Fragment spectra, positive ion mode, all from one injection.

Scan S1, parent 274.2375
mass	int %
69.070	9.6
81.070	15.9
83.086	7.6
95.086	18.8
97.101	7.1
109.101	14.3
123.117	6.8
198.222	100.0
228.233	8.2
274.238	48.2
Tentative composition C15H32NO3+. Estimated probability 0.86. Observed at 294 s.
Peak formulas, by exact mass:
m/z 274.238 precursor
m/z 228.233 C14H30NO+ loss of CH2O2
m/z 198.222 C13H28N+ loss of C2H4O3
m/z 123.117 C9H15+
m/z 109.101 C8H13+
m/z 97.101 C7H13+
m/z 95.086 C7H11+
m/z 83.086 C6H11+
m/z 81.070 C6H9+
m/z 69.070 C5H9+

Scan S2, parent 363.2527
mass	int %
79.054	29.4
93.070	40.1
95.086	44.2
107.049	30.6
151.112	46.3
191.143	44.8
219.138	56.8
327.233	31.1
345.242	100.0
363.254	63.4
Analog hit: FA 18:2;O3 | [M+H-2H2O]+ | delta +70.0419 | +C4H6O. Ion formula C22H35O4+. The formula is firmer than the structure. Observed at 336 s.
Peak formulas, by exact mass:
m/z 363.254 precursor
m/z 345.242 C22H33O3+ loss of H2O
m/z 327.233 C22H31O2+ loss of 2 H2O
m/z 219.138 C14H19O2+
m/z 191.143 C13H19O+
m/z 151.112 C10H15O+
m/z 107.049 C7H7O+
m/z 95.086 C7H11+
m/z 93.070 C7H9+
m/z 79.054 C6H7+

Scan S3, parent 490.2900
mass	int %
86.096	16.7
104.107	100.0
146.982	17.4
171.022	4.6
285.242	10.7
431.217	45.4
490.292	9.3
Lipid LPC 14:0 (C22H46NO7P, [M+Na]+), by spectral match. (lysophosphatidylcholine). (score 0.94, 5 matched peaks). Observed at 340 s.
Peak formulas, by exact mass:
m/z 490.292 precursor
m/z 431.217 C19H37NaO7P+ loss of C3H9N
m/z 285.242 C17H33O3+
m/z 146.982 C2H5NaO4P+
m/z 104.107 C5H14NO+
m/z 86.096 C5H12N+

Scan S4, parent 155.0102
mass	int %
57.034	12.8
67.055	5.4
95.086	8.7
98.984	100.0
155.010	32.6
Ion formula C3H8O5P+; adduct and structure open. Estimated probability 0.99. Observed at 346 s.
Peak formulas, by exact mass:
m/z 155.010 precursor
m/z 98.984 H4O4P+ loss of C3H4O
m/z 57.034 C3H5O+ loss of H3PO4
Possible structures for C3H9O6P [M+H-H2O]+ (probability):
Glycerol 3-phosphate, O=P(O)(O)OCC(O)CO (0.30)
other (0.70)

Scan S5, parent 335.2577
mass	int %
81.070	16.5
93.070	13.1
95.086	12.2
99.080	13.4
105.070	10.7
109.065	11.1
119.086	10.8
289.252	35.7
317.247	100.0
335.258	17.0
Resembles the [M+H-2H2O]+ spectrum of FA 18:2;O3 (m/z 293.2111); the precursor differs by +C3H6. That gives C21H35O3+. Most simply C3H6 more (longer chain), position undetermined. Treat the relationship as a lead only. Observed at 344 s.
Peak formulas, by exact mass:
m/z 335.258 precursor
m/z 317.247 C21H33O2+ loss of H2O
m/z 289.252 C20H33O+ loss of CH2O2
m/z 119.086 C9H11+
m/z 109.065 C7H9O+
m/z 105.070 C8H9+
m/z 95.086 C7H11+
m/z 93.070 C7H9+
m/z 81.070 C6H9+

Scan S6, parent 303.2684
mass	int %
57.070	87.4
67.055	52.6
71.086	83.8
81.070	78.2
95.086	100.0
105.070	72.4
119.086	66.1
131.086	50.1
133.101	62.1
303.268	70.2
Ion formula C21H35O+; adduct and structure open. Estimated probability 1.00. Observed at 362 s.
Peak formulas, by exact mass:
m/z 303.268 precursor
m/z 133.101 C10H13+
m/z 131.086 C10H11+
m/z 119.086 C9H11+
m/z 105.070 C8H9+
m/z 95.086 C7H11+
m/z 81.070 C6H9+
m/z 71.086 C5H11+
m/z 67.055 C5H7+
m/z 57.070 C4H9+

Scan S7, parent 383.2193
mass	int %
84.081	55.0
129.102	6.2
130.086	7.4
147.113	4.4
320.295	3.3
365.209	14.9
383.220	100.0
Level 4: C20H26N6O2 | [M+H]+. Observed at 343 s.
Peak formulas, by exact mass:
m/z 383.220 precursor
m/z 365.209 C20H25N6O+ loss of H2O
m/z 147.113 C6H15N2O2+
m/z 130.086 C6H12NO2+
m/z 129.102 C6H13N2O+
m/z 84.081 C5H10N+

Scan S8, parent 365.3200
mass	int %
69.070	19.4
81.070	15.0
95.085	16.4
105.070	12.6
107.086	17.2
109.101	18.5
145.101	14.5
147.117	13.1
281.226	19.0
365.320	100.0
Ion formula C27H41+; adduct and structure open. Likely class: Steroids and steroid derivatives. Estimated probability 0.99. Observed at 312 s.
Peak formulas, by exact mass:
m/z 365.320 precursor
m/z 281.226 C21H29+ loss of C6H12
m/z 147.117 C11H15+
m/z 145.101 C11H13+
m/z 109.101 C8H13+
m/z 107.086 C8H11+
m/z 105.070 C8H9+
m/z 95.085 C7H11+
m/z 81.070 C6H9+
m/z 69.070 C5H9+

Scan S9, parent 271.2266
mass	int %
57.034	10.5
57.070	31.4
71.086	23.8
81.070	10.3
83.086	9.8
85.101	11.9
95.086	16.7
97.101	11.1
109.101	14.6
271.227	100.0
Ion formula C16H31O3+; adduct and structure open. Likely class: Glycerolipids. Estimated probability 1.00. Observed at 317 s.
Peak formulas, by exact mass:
m/z 271.227 precursor
m/z 109.101 C8H13+
m/z 97.101 C7H13+
m/z 95.086 C7H11+
m/z 85.101 C6H13+
m/z 83.086 C6H11+
m/z 81.070 C6H9+
m/z 71.086 C5H11+
m/z 57.070 C4H9+
m/z 57.034 C3H5O+

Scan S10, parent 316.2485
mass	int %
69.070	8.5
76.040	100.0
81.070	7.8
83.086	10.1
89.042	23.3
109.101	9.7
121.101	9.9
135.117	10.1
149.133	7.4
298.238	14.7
Level 3: related to the [M+H]+ ion of 3-hydroxyhexadecanoyl glycine, CCCCCCCCCCCCCC(O)CC(=O)NCC(=O)O, with -CH2 (-14.0157 Da). That gives C17H33NO4 ([M+H]+). Likely change: one CH2 fewer (demethylated form or lower homolog). Treat the relationship as a lead only. Observed at 367 s.
Peak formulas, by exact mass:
m/z 298.238 C17H32NO3+ loss of H2O
m/z 149.133 C11H17+
m/z 135.117 C10H15+
m/z 121.101 C9H13+
m/z 109.101 C8H13+
m/z 83.086 C6H11+
m/z 81.070 C6H9+
m/z 76.040 C2H6NO2+
m/z 69.070 C5H9+

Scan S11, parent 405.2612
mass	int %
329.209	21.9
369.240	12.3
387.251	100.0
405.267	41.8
C22H38NaO5+; most likely C22H38O5 as [M+Na]+. No structure assigned. Likely class: Fatty Acyls. Estimated probability 0.96. Observed at 365 s.
Peak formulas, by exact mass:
m/z 387.251 C22H36NaO4+ loss of H2O
m/z 329.209 C19H30NaO3+ loss of C3H8O2
Possible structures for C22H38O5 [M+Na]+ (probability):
CCCCCCC=CC1C(CC=CCCC(O)(O)C(=O)O)CCC1COC (0.07)
15(R)-15-methyl Prostaglandin F2-alpha methyl ester, CCCCCC(C)(O)C=CC1C(O)CC(O)C1CC=CCCCC(=O)OC (0.04)
CCCC(C)(C)CCC=CC1CCC(=O)C1CCCCCC(O)(O)C(=O)O (0.04)
16,16-dimethyl Prostaglandin E1, CCCCC(C)(C)C(O)C=CC1C(O)CC(=O)C1CCCCCCC(=O)O (0.03)
other (0.82)

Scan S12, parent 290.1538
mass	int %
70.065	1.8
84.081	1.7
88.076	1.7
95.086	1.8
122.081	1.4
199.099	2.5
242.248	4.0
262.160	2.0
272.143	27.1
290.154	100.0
Tentative composition C20H20NO+. Estimated probability 0.69. Observed at 316 s.
Peak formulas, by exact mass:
m/z 290.154 precursor
m/z 272.143 C20H18N+ loss of H2O
m/z 95.086 C7H11+
m/z 88.076 C4H10NO+
m/z 84.081 C5H10N+
m/z 70.065 C4H8N+

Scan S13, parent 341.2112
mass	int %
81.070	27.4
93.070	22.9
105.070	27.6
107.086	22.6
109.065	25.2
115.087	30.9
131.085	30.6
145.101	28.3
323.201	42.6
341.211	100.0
Ion formula C22H29O3+; adduct and structure open. Estimated probability 1.00. Observed at 294 s.
Peak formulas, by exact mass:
m/z 341.211 precursor
m/z 323.201 C22H27O2+ loss of H2O
m/z 145.101 C11H13+
m/z 131.085 C10H11+
m/z 109.065 C7H9O+
m/z 107.086 C8H11+
m/z 105.070 C8H9+
m/z 93.070 C7H9+
m/z 81.070 C6H9+

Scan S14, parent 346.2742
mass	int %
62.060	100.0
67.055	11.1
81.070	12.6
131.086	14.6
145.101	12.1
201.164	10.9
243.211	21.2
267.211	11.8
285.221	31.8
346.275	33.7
Fragments are those of a N-acylethanolamine. Mass fits NAE 20:5, C22H35NO2, as [M+H]+. Double-bond position and branching are not determined. Observed at 349 s.
Peak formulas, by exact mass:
m/z 346.275 precursor
m/z 285.221 C20H29O+ loss of C2H7NO
m/z 267.211 C20H27+ loss of C2H9NO2
m/z 243.211 C18H27+
m/z 201.164 C15H21+
m/z 145.101 C11H13+
m/z 131.086 C10H11+
m/z 81.070 C6H9+
m/z 67.055 C5H7+
m/z 62.060 C2H8NO+

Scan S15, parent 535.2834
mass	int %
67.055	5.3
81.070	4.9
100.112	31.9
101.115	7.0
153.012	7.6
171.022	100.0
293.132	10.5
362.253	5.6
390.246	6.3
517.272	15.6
Tentative composition C28H43N2O6S+. Estimated probability 0.76. Observed at 291 s.
Peak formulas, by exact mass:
m/z 517.272 C28H41N2O5S+ loss of H2O
m/z 390.246 C23H36NO2S+
m/z 153.012 C6H5N2OS+
m/z 100.112 C6H14N+
m/z 81.070 C6H9+
m/z 67.055 C5H7+

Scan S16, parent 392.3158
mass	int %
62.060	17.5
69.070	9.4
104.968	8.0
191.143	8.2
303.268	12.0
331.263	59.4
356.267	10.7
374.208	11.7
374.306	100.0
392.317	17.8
C24H42NO3+; most likely C24H41NO3 as [M+H]+. No structure assigned. Estimated probability 0.82. Observed at 323 s.
Peak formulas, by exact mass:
m/z 392.317 precursor
m/z 374.306 C24H40NO2+ loss of H2O
m/z 331.263 C22H35O2+ loss of C2H7NO
m/z 303.268 C21H35O+ loss of C3H7NO2
m/z 191.143 C13H19O+
m/z 69.070 C5H9+
m/z 62.060 C2H8NO+
Possible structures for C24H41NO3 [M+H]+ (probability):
CCCCCc1oc(C=CCCCCCCCCC(=O)NCCO)c(C)c1C (in silico) (0.13)
other (0.87)

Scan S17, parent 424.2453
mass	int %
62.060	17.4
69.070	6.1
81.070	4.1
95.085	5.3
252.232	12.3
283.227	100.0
Lipid: LPE 14:1 (C19H38NO7P, [M+H]+). Observed at 328 s.
Peak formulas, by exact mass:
m/z 283.227 C17H31O3+
m/z 252.232 C16H30NO+
m/z 95.085 C7H11+
m/z 81.070 C6H9+
m/z 69.070 C5H9+
m/z 62.060 C2H8NO+

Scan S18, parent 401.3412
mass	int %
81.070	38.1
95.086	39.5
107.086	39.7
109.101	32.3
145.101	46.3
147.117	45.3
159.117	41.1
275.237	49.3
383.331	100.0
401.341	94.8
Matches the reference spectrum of 5beta-Cholestane-3alpha,7alpha,12alpha,26-tetrol. Formula C27H48O4, ion [M+H-2H2O]+, structure CC(CO)CCCC(C)C1CCC2C3C(O)CC4CC(O)CCC4(C)C3CC(O)C12C. Belongs to Lipids and lipid-like molecules / Steroids and steroid derivatives. Observed at 339 s.
Peak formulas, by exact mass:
m/z 401.341 precursor
m/z 383.331 C27H43O+ loss of H2O
m/z 275.237 C19H31O+
m/z 159.117 C12H15+
m/z 147.117 C11H15+
m/z 145.101 C11H13+
m/z 109.101 C8H13+
m/z 107.086 C8H11+
m/z 95.086 C7H11+

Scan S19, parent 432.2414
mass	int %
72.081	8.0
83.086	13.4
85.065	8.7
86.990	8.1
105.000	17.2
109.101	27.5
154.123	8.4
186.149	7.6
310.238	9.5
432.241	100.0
Tentative composition C21H38NO6S+. Estimated probability 0.52. Observed at 304 s.
Peak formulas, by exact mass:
m/z 432.241 precursor
m/z 310.238 C18H32NO3+
m/z 186.149 C10H20NO2+
m/z 154.123 C9H16NO+
m/z 109.101 C8H13+
m/z 105.000 C3H5O2S+
m/z 86.990 C3H3OS+
m/z 85.065 C5H9O+
m/z 83.086 C6H11+
m/z 72.081 C4H10N+

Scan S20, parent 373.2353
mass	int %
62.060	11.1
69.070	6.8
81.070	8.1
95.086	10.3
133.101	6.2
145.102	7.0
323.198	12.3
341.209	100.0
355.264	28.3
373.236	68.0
C21H34NaO4+; most likely C21H34O4 as [M+Na]+. No structure assigned. Estimated probability 0.97. Observed at 357 s.
Peak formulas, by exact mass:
m/z 373.236 precursor
m/z 341.209 C20H30NaO3+ loss of CH4O
m/z 145.102 C11H13+
m/z 133.101 C10H13+
m/z 95.086 C7H11+
m/z 81.070 C6H9+
m/z 69.070 C5H9+

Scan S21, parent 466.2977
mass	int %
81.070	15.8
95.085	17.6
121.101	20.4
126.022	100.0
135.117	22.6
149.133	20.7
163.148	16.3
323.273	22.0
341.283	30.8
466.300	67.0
C26H45NO5S, seen as [M+H-H2O]+. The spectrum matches Taurolithocholic acid, CC(CCC(=O)NCCS(=O)(=O)O)C1CCC2C3CCC4CC(O)CCC4(C)C3CCC12C (MSI level 2). Ambiguous: (((7b)-7-hydroxy-24-oxocholan-24-yl)amino)ethanesulfonic acid (CC(CCC(=O)NCCS(=O)(=O)O)C1CCC2C3C(O)CC4CCCCC4(C)C3CCC12C) fits too. Observed at 296 s.
Peak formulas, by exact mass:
m/z 466.300 precursor
m/z 323.273 C24H35+
m/z 163.148 C12H19+
m/z 149.133 C11H17+
m/z 135.117 C10H15+
m/z 126.022 C2H8NO3S+
m/z 121.101 C9H13+
m/z 95.085 C7H11+
m/z 81.070 C6H9+

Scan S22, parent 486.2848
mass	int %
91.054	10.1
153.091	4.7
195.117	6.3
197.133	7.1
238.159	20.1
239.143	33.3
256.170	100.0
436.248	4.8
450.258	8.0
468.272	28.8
Ion formula C28H40NO6+; adduct and structure open. Estimated probability 0.98. Observed at 290 s.
Peak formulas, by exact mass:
m/z 436.248 C27H34NO4+ loss of CH6O2
m/z 256.170 C17H22NO+
m/z 239.143 C17H19O+
m/z 238.159 C17H20N+
m/z 197.133 C15H17+
m/z 195.117 C15H15+
m/z 153.091 C9H13O2+
m/z 91.054 C7H7+

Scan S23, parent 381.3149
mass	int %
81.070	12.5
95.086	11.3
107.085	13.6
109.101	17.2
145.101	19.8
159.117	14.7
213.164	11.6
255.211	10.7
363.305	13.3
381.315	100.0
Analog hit: 22R-hydroxycholesterol (LMST01010086) | CC(C)CCC(O)C(C)C1CCC2C3CC=C4CC(O)CCC4(C)C3CCC12C | [M+H-H2O]+ | delta -4.0313 | -H4. Ion formula C27H41O+. The formula is firmer than the structure. Observed at 306 s.
Peak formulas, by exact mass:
m/z 381.315 precursor
m/z 363.305 C27H39+ loss of H2O
m/z 255.211 C19H27+
m/z 213.164 C16H21+
m/z 159.117 C12H15+
m/z 145.101 C11H13+
m/z 109.101 C8H13+
m/z 107.085 C8H11+
m/z 95.086 C7H11+
m/z 81.070 C6H9+

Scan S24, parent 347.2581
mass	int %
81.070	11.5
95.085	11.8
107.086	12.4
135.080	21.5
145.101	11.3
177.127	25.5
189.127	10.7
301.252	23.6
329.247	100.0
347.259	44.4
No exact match. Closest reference: Prostaglandin A1, CCCCCC(O)C=CC1C=CC(=O)C1CCCCCCC(=O)O ([M+H-H2O]+ 319.2268), shifted by +28.0313 (+C2H4). That gives C22H35O3+. The scaffold is a hypothesis. Observed at 343 s.
Peak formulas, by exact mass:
m/z 347.259 precursor
m/z 329.247 C22H33O2+ loss of H2O
m/z 301.252 C21H33O+ loss of CH2O2
m/z 189.127 C13H17O+
m/z 145.101 C11H13+
m/z 135.080 C9H11O+
m/z 107.086 C8H11+
m/z 95.085 C7H11+
m/z 81.070 C6H9+

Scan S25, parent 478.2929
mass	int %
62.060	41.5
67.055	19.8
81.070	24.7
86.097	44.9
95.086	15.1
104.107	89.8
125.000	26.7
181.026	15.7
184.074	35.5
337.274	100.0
Ion formula C23H45NO7P+; adduct and structure open. Likely class: Glycerophospholipids. Estimated probability 1.00. Observed at 361 s.
Peak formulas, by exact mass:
m/z 337.274 C21H37O3+
m/z 184.074 C5H15NO4P+
m/z 181.026 C5H10O5P+
m/z 125.000 C2H6O4P+
m/z 104.107 C5H14NO+
m/z 95.086 C7H11+
m/z 86.097 C5H12N+
m/z 81.070 C6H9+
m/z 67.055 C5H7+
m/z 62.060 C2H8NO+

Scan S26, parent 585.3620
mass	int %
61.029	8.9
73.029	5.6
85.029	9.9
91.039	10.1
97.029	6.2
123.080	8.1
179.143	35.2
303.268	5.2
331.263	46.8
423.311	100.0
Ion formula C31H53O10+; adduct and structure open. Estimated probability 0.93. Observed at 348 s.
Peak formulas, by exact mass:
m/z 423.311 C25H43O5+
m/z 331.263 C22H35O2+
m/z 303.268 C21H35O+
m/z 179.143 C12H19O+
m/z 123.080 C8H11O+
m/z 97.029 C5H5O2+
m/z 91.039 C3H7O3+
m/z 85.029 C4H5O2+
m/z 73.029 C3H5O2+
m/z 61.029 C2H5O2+

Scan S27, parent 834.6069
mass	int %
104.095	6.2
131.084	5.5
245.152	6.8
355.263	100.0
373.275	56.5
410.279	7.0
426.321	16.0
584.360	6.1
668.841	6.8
Ion formula C48H84NO10+; adduct and structure open. Estimated probability 0.95. Observed at 300 s.
Peak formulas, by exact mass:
m/z 426.321 C24H44NO5+
m/z 373.275 C24H37O3+
m/z 355.263 C24H35O2+

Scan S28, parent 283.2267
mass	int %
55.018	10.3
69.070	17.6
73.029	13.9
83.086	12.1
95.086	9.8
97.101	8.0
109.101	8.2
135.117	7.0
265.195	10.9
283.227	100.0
Ion formula C17H31O3+; adduct and structure open. Estimated probability 1.00. Observed at 331 s.
Peak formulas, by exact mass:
m/z 283.227 precursor
m/z 135.117 C10H15+
m/z 109.101 C8H13+
m/z 97.101 C7H13+
m/z 95.086 C7H11+
m/z 83.086 C6H11+
m/z 73.029 C3H5O2+
m/z 69.070 C5H9+
m/z 55.018 C3H3O+

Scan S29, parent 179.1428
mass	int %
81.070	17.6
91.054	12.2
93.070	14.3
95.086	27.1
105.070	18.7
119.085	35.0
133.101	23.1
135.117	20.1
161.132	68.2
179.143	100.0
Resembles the [M+H-2H2O]+ spectrum of 12-Hydroxy lauric acid (O=C(O)CCCCCCCCCCCO, m/z 181.1587); the precursor differs by -H2. That gives C12H19O+. Treat the relationship as a lead only. Observed at 292 s.
Peak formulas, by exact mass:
m/z 179.143 precursor
m/z 161.132 C12H17+ loss of H2O
m/z 135.117 C10H15+ loss of C2H4O
m/z 133.101 C10H13+ loss of C2H6O
m/z 119.085 C9H11+ loss of C3H8O
m/z 105.070 C8H9+ loss of C4H10O
m/z 95.086 C7H11+ loss of C5H8O
m/z 93.070 C7H9+ loss of C5H10O
m/z 91.054 C7H7+ loss of C5H12O
m/z 81.070 C6H9+ loss of C6H10O

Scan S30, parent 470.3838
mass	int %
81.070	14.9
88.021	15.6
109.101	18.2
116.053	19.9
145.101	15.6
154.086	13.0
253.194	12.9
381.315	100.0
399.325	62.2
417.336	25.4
C27H52NO5+; most likely C27H48O5 as [M+NH4]+. No structure assigned. Likely class: Steroids and steroid derivatives. Estimated probability 0.94. Observed at 307 s.
Peak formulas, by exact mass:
m/z 417.336 C27H45O3+ loss of 2 H2O + NH3
m/z 399.325 C27H43O2+ loss of H9NO3
m/z 381.315 C27H41O+ loss of H11NO4
m/z 253.194 C19H25+
m/z 154.086 C8H12NO2+
m/z 145.101 C11H13+
m/z 109.101 C8H13+
m/z 81.070 C6H9+
Possible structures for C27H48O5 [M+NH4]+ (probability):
5beta-Bufol, CC(CCCC(C)(O)CO)C1CCC2C3C(O)CC4CC(O)CCC4(C)C3CC(O)C12C (0.14)
5b-Cholestane-3a,7a,12a,24,25-pentol, CC(CCC(O)C(C)(C)O)C1CCC2C3C(O)CC4CC(O)CCC4(C)C3CC(O)C12C (0.08)
5b-Cholestane-3a,7a,12a,23R,25-pentol, CC(CC(O)CC(C)(C)O)C1CCC2C3C(O)CC4CC(O)CCC4(C)C3CC(O)C12C (0.05)
5beta-cholestane-3alpha,7alpha,12alpha,24,26-pentol, CC(CO)C(O)CCC(C)C1CCC2C3C(O)CC4CC(O)CCC4(C)C3CC(O)C12C (0.04)
other (0.69)

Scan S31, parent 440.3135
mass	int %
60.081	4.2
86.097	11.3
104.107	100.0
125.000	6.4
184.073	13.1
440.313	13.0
C21H47NO6P+; most likely C21H46NO6P as [M+H]+. No structure assigned. Likely class: Glycerophospholipids. Estimated probability 0.97. Observed at 330 s.
Peak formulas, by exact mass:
m/z 440.313 precursor
m/z 184.073 C5H15NO4P+
m/z 125.000 C2H6O4P+
m/z 104.107 C5H14NO+
m/z 86.097 C5H12N+
m/z 60.081 C3H10N+

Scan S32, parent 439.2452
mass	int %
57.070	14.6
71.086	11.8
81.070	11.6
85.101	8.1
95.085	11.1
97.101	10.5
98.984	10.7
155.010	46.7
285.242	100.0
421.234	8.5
Ion formula C20H40O8P+; adduct and structure open. Likely class: Glycerophospholipids. Estimated probability 0.97. Observed at 337 s.
Peak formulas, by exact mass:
m/z 421.234 C20H38O7P+ loss of H2O
m/z 285.242 C17H33O3+
m/z 155.010 C3H8O5P+
m/z 98.984 H4O4P+
m/z 97.101 C7H13+
m/z 95.085 C7H11+
m/z 85.101 C6H13+
m/z 81.070 C6H9+
m/z 71.086 C5H11+
m/z 57.070 C4H9+

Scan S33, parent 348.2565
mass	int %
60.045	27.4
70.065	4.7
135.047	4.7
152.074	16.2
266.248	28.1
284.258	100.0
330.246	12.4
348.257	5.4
C18H38NO3S+; most likely C18H37NO3S as [M+H]+. No structure assigned. Estimated probability 0.87. Observed at 327 s.
Peak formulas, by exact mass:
m/z 348.257 precursor
m/z 330.246 C18H36NO2S+ loss of H2O
m/z 284.258 C17H34NO2+ loss of CH4OS
m/z 266.248 C17H32NO+ loss of CH6O2S
m/z 152.074 C5H14NO2S+
m/z 135.047 C5H11O2S+
m/z 70.065 C4H8N+
m/z 60.045 C2H6NO+

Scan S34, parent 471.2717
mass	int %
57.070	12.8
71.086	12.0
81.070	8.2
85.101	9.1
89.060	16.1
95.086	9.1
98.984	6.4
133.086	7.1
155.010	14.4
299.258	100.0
[M+H]+ of LPG 15:0, C21H43O9P. Estimated probability 0.92. Observed at 356 s.
Peak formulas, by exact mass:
m/z 299.258 C18H35O3+
m/z 155.010 C3H8O5P+
m/z 133.086 C6H13O3+
m/z 98.984 H4O4P+
m/z 95.086 C7H11+
m/z 89.060 C4H9O2+
m/z 85.101 C6H13+
m/z 81.070 C6H9+
m/z 71.086 C5H11+
m/z 57.070 C4H9+

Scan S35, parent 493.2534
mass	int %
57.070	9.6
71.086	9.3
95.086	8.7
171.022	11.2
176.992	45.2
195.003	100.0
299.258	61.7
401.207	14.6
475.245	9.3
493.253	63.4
[M+Na]+ of LPG 15:0, C21H43O9P. Estimated probability 0.92. Observed at 354 s.
Peak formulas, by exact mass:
m/z 493.253 precursor
m/z 475.245 C21H41NaO8P+ loss of H2O
m/z 401.207 C18H35NaO6P+ loss of C3H8O3
m/z 299.258 C18H35O3+
m/z 195.003 C3H9NaO6P+
m/z 176.992 C3H7NaO5P+
m/z 95.086 C7H11+
m/z 71.086 C5H11+
m/z 57.070 C4H9+

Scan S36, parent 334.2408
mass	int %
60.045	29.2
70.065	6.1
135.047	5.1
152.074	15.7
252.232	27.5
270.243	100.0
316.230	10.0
C17H36NO3S+; most likely C17H35NO3S as [M+H]+. No structure assigned. Estimated probability 0.94. Observed at 313 s.
Peak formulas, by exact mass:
m/z 316.230 C17H34NO2S+ loss of H2O
m/z 270.243 C16H32NO2+ loss of CH4OS
m/z 252.232 C16H30NO+ loss of CH6O2S
m/z 152.074 C5H14NO2S+
m/z 135.047 C5H11O2S+
m/z 70.065 C4H8N+
m/z 60.045 C2H6NO+
Possible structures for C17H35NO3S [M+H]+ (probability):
CCCCCCCCCCCC(=O)NC(CO)CCS(C)=O (in silico) (0.19)
other (0.81)

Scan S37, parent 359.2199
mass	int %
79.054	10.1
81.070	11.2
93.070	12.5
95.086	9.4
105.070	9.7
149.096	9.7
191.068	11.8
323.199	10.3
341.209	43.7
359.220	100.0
Ion formula C20H32NaO4+; adduct and structure open. Another ion of the same compound would help confirm this. Estimated probability 0.95. Observed at 318 s.
Peak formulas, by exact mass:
m/z 359.220 precursor
m/z 341.209 C20H30NaO3+ loss of H2O
m/z 191.068 C9H12NaO3+
m/z 149.096 C10H13O+
m/z 105.070 C8H9+
m/z 95.086 C7H11+
m/z 93.070 C7H9+
m/z 81.070 C6H9+
m/z 79.054 C6H7+

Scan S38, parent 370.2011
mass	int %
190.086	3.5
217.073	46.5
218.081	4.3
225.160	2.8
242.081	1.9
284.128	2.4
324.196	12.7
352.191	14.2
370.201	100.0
Ion formula C22H28NO4+; adduct and structure open. Estimated probability 0.99. Observed at 295 s.
Peak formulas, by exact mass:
m/z 370.201 precursor
m/z 352.191 C22H26NO3+ loss of H2O
m/z 324.196 C21H26NO2+ loss of CH2O2
m/z 284.128 C17H18NO3+ loss of C5H10O
m/z 242.081 C14H12NO3+
m/z 218.081 C12H12NO3+
m/z 217.073 C12H11NO3+•
m/z 190.086 C11H12NO2+

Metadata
Source given for the study: environmental samples
MS platform: Q Exactive
Study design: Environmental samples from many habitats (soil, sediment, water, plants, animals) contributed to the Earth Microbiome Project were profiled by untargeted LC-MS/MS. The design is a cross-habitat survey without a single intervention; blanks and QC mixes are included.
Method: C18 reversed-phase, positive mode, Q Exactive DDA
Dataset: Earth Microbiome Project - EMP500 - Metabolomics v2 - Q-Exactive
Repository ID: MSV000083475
